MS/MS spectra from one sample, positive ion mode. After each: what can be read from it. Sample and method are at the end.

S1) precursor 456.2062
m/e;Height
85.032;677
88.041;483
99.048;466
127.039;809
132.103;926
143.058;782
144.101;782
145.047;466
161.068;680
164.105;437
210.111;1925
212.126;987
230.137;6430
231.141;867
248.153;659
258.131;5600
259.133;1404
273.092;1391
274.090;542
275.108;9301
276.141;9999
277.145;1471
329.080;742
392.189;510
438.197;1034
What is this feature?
Ion C18H34NO12+, likely [M+H]+ of C18H33NO12; structure open. It comes off at 0.5 min.
Peaks:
438.197 = C18H32NO11+ (loss of H2O)
392.189 = C17H30NO9+ (loss of CH2O2 + H2O)
276.141 = C12H22NO6+ (loss of C6H12O6)
275.108 = C12H19O7+ (loss of C6H15NO5)
258.131 = C12H20NO5+ (loss of C6H14O7)
230.137 = C11H20NO4+
212.126 = C11H18NO3+
210.111 = C11H16NO3+
164.105 = C10H14NO+
144.101 = C7H14NO2+
127.039 = C6H7O3+

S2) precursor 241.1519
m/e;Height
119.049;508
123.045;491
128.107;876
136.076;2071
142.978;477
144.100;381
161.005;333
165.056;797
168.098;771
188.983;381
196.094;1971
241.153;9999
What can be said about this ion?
Composition C12H21N2O3+; not identified further. Class: Carboxylic acids and derivatives. It comes off at 0.6 min.
Peaks:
241.153 = C12H21N2O3+ (precursor)
196.094 = C10H14NO3+ (loss of C2H7N)
144.100 = C7H14NO2+ (loss of C5H7NO)
136.076 = C8H10NO+ (loss of C4H11NO2)
128.107 = C7H14NO+ (loss of C5H7NO2)
123.045 = C7H7O2+ (loss of C5H14N2O)
119.049 = C8H7O+ (loss of C4H14N2O2)

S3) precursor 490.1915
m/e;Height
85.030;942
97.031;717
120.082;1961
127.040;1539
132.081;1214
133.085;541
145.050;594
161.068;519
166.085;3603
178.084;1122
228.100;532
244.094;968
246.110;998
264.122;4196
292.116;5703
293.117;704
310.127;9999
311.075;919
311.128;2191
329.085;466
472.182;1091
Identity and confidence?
Ion C21H32NO12+, likely [M+H]+ of C21H31NO12; structure open. Class: Carboxylic acids and derivatives. It comes off at 0.8 min.
Peaks:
472.182 = C21H30NO11+ (loss of H2O)
329.085 = C14H17O9+ (loss of C7H15NO3)
311.075 = C14H15O8+ (loss of C7H17NO4)
310.127 = C15H20NO6+ (loss of C6H12O6)
292.116 = C15H18NO5+ (loss of C6H14O7)
264.122 = C14H18NO4+
246.110 = C14H16NO3+
228.100 = C14H14NO2+
178.084 = C10H12NO2+
166.085 = C9H12NO2+
145.050 = C6H9O4+
132.081 = C9H10N+
127.040 = C6H7O3+
120.082 = C8H10N+
85.030 = C4H5O2+
Possible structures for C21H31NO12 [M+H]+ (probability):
O=C(O)C(Cc1ccccc1)NCC1(O)OCC(O)C(OC2OC(CO)C(O)C(O)C2O)C1O, p=0.24
O=C(O)C(Cc1ccccc1)NCC1(O)OC(CO)C(OC2OC(CO)C(O)C(O)C2O)C1O (in silico), p=0.06
none of these, p=0.70

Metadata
Source given for the study: food metagenome
Instrument: maXis
Preparation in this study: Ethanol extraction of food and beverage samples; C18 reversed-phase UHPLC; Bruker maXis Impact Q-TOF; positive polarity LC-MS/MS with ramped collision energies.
Extract: ethanol
Method: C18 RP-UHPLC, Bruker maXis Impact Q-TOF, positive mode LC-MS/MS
Material: food and beverage
Title: Global Foodomics dataset 3500
